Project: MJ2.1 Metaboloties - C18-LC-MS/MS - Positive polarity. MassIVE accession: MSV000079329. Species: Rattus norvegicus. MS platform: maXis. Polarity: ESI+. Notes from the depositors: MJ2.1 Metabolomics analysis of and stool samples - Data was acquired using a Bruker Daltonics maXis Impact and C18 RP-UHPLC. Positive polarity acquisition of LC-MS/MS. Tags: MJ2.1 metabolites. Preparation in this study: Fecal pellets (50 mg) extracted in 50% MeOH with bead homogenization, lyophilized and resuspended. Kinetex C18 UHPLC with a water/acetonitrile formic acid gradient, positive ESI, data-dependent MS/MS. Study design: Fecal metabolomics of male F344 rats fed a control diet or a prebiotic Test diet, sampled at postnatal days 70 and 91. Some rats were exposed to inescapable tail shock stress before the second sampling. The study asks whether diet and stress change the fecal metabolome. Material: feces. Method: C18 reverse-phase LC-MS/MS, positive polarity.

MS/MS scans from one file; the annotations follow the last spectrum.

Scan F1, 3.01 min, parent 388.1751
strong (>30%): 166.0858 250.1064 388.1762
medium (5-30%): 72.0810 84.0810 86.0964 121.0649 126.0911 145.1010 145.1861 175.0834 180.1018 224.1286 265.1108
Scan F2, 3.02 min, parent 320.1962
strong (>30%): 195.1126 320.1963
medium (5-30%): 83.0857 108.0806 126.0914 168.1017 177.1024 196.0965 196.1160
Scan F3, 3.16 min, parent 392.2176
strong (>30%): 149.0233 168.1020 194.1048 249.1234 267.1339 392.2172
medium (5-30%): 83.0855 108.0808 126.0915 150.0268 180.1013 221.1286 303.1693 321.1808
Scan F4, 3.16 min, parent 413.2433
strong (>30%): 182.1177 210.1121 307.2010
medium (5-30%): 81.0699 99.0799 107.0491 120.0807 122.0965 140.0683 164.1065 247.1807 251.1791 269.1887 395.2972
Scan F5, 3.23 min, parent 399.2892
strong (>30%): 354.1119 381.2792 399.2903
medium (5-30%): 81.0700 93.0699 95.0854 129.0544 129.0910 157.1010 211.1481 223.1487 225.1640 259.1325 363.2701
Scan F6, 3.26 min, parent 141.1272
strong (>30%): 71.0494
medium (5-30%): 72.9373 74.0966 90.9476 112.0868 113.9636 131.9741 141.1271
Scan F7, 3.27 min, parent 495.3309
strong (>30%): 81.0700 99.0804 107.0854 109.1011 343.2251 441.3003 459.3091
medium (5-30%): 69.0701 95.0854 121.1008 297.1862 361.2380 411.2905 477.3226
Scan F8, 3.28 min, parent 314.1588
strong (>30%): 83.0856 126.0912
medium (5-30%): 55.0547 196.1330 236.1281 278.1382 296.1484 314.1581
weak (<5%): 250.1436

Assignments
F1 (388.1751): Best ion formula, uncertain: C21H26NO6+.
Peak formulas, by exact mass: 72.0810 C4H10N+; 84.0810 C5H10N+; 86.0964 C5H12N+; 121.0649 C8H9O+; 126.0911 C7H12NO+; 145.1010 C11H13+; 166.0858 C9H12NO2+; 180.1018 C10H14NO2+; 224.1286 C12H18NO3+; 250.1064 C13H16NO4+; 265.1108 C17H15NO2+•; 388.1762 C21H26NO6+ precursor
F2 (320.1962): Formula C17H25N3O3 ([M+H]+), rings plus double bonds: 7. No structure assigned.
Peak formulas, by exact mass: 83.0857 C6H11+; 108.0806 C7H10N+; 126.0914 C7H12NO+; 168.1017 C9H14NO2+; 177.1024 C10H13N2O+; 195.1126 C10H15N2O2+; 196.0965 C10H14NO3+; 320.1963 C17H26N3O3+ precursor
F3 (392.2176): Best ion formula, uncertain: C20H30N3O5+.
Peak formulas, by exact mass: 83.0855 C6H11+; 108.0808 C7H10N+; 126.0915 C7H12NO+; 149.0233 C8H5O3+; 168.1020 C9H14NO2+; 180.1013 C10H14NO2+; 194.1048 C10H14N2O2+•; 221.1286 C12H17N2O2+; 249.1234 C13H17N2O3+; 267.1339 C13H19N2O4+; 303.1693 C17H23N2O3+ loss of C3H7NO2; 321.1808 C17H25N2O4+ loss of C3H5NO; 392.2172 C20H30N3O5+ precursor
F4 (413.2433): Composition C24H33N2O4+; not identified further.
Peak formulas, by exact mass: 81.0699 C6H9+; 99.0799 C6H11O+; 107.0491 C7H7O+; 120.0807 C8H10N+; 122.0965 C8H12N+; 164.1065 C10H14NO+; 182.1177 C10H16NO2+; 210.1121 C11H16NO3+; 247.1807 C15H23N2O+; 251.1791 C19H23+; 307.2010 C17H27N2O3+
F5 (399.2892): Composition C26H39O3+; not identified further. Likely class: Steroids and steroid derivatives.
Peak formulas, by exact mass: 81.0700 C6H9+; 93.0699 C7H9+; 95.0854 C7H11+; 129.0544 C6H9O3+; 129.0910 C7H13O2+; 157.1010 C12H13+; 211.1481 C16H19+; 223.1487 C17H19+; 225.1640 C17H21+; 259.1325 C16H19O3+; 381.2792 C26H37O2+ loss of H2O; 399.2903 C26H39O3+ precursor
F6 (141.1272): C9H17O+; most likely C9H16O as [M+H]+. No structure assigned. Likely class: Organooxygen compounds.
Chance of each structure for C9H16O [M+H]+: 3-nonen-2-one, CCCCCC=CC(C)=O (47%); nona-1,3-dien-1-ol, CCCCCC=CC=CO (9%); 6-methylocta-1,3-dien-1-ol, CCC(C)CC=CC=CO (7%); 6-methyloct-3-en-2-one, CCC(C)CC=CC(C)=O (3%); not listed (34%)
Peak formulas, by exact mass: 71.0494 C4H7O+ loss of C5H10; 141.1271 C9H17O+ precursor
F7 (495.3309): Composition C28H47O7+; not identified further.
Peak formulas, by exact mass: 69.0701 C5H9+; 81.0700 C6H9+; 95.0854 C7H11+; 99.0804 C6H11O+; 107.0854 C8H11+; 109.1011 C8H13+; 121.1008 C9H13+; 361.2380 C22H33O4+; 411.2905 C27H39O3+ loss of CH8O4; 441.3003 C28H41O4+ loss of 3 H2O; 459.3091 C28H43O5+ loss of 2 H2O; 477.3226 C28H45O6+ loss of H2O
F8 (314.1588): Composition C15H24NO6+; not identified further. Likely class: Carboxylic acids and derivatives.
Peak formulas, by exact mass: 55.0547 C4H7+; 83.0856 C6H11+; 126.0912 C7H12NO+; 196.1330 C11H18NO2+; 236.1281 C13H18NO3+ loss of C2H6O3; 250.1436 C14H20NO3+ loss of CH2O2 + H2O; 278.1382 C15H20NO4+ loss of 2 H2O; 296.1484 C15H22NO5+ loss of H2O; 314.1581 C15H24NO6+ precursor
